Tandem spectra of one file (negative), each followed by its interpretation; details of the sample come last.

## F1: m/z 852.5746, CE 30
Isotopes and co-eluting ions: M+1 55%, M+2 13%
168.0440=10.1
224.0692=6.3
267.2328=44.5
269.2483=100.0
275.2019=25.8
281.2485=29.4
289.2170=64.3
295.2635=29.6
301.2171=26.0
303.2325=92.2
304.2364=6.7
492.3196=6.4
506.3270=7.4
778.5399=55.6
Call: phosphatidylcholine; PC 37:5; C45H80NO8P; [M+CH3COO]-. Sum composition; the individual chains are not resolved. Retention time: 599 s.
Annotated peaks: 168.0440 C4H11NO4P-; 224.0692 C7H15NO5P-; 267.2328 C17H31O2-; 269.2483 C17H33O2-; 275.2019 C18H27O2-; 281.2485 C18H33O2-; 289.2170 C19H29O2-; 295.2635 C19H35O2-; 301.2171 C20H29O2-; 303.2325 C20H31O2-; 778.5399 C44H77NO8P- (loss of C3H6O2)

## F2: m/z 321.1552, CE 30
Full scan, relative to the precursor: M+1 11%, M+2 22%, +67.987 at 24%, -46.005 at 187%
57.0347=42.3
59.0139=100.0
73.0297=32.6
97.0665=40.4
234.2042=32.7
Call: Ion formula C14H25O8-; adduct and structure open. Estimated probability 0.99. Retention time: 598 s.
Annotated peaks: 57.0347 C3H5O-; 59.0139 C2H3O2-; 73.0297 C3H5O2-; 97.0665 C6H9O-

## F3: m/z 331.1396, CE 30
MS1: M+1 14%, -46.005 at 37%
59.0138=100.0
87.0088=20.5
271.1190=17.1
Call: Ion formula C15H23O8-; adduct and structure open. Estimated probability 0.99. Retention time: 599 s.
Annotated peaks: 59.0138 C2H3O2-; 87.0088 C3H3O3-; 271.1190 C13H19O6- (loss of C2H4O2)

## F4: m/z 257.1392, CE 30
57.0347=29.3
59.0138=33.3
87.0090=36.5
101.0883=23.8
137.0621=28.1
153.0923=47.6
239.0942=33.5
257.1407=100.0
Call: Ion formula C13H21O5-; adduct and structure open. Estimated probability 0.98. Retention time: 597 s.
Annotated peaks: 57.0347 C3H5O-; 59.0138 C2H3O2-; 87.0090 C3H3O3-; 153.0923 C9H13O2-; 257.1407 C13H21O5- (precursor)

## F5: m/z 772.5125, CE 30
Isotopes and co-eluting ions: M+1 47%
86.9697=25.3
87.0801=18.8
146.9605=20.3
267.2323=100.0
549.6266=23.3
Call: Ion formula C41H75NO10P-; adduct and structure open. Class: Glycerophospholipids. Estimated probability 0.91. Retention time: 597 s.
Annotated peaks: 267.2323 C17H31O2-

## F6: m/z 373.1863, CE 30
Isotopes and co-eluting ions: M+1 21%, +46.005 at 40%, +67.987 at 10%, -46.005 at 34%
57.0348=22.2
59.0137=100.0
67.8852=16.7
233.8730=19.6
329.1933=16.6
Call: Ion formula C18H29O8-; adduct and structure open. Estimated probability 0.94. Retention time: 599 s.
Annotated peaks: 57.0348 C3H5O-; 59.0137 C2H3O2-

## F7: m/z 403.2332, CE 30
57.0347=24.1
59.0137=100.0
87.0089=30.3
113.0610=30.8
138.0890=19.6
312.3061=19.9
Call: Ion formula C20H35O8-; adduct and structure open. Estimated probability 0.98. Retention time: 598 s.
Annotated peaks: 57.0347 C3H5O-; 59.0137 C2H3O2-; 87.0089 C3H3O3-; 113.0610 C6H9O2-

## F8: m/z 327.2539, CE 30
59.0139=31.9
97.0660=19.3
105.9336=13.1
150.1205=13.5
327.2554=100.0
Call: Ion formula C19H35O4-; adduct and structure open. Estimated probability 0.98. Retention time: 598 s.
Annotated peaks: 59.0139 C2H3O2-; 97.0660 C6H9O-; 327.2554 C19H35O4- (precursor)

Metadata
Sample origin: Caenorhabditis elegans
Acquired on: Thermo Orbitrap ID-X Tribrid
Study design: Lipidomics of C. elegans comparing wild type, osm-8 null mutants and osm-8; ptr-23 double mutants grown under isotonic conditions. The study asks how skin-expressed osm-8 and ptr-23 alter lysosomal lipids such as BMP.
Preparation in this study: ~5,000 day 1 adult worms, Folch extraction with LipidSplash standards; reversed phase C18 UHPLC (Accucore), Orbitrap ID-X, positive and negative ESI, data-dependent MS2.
Genotype: osm-8(dr170) mutant
Material: whole worms (day 1 adults)
Medium: NGM plates with OP50, 51 mM NaCl
Time: day 1 adult
Method: negative mode lipidomics, C18
Study: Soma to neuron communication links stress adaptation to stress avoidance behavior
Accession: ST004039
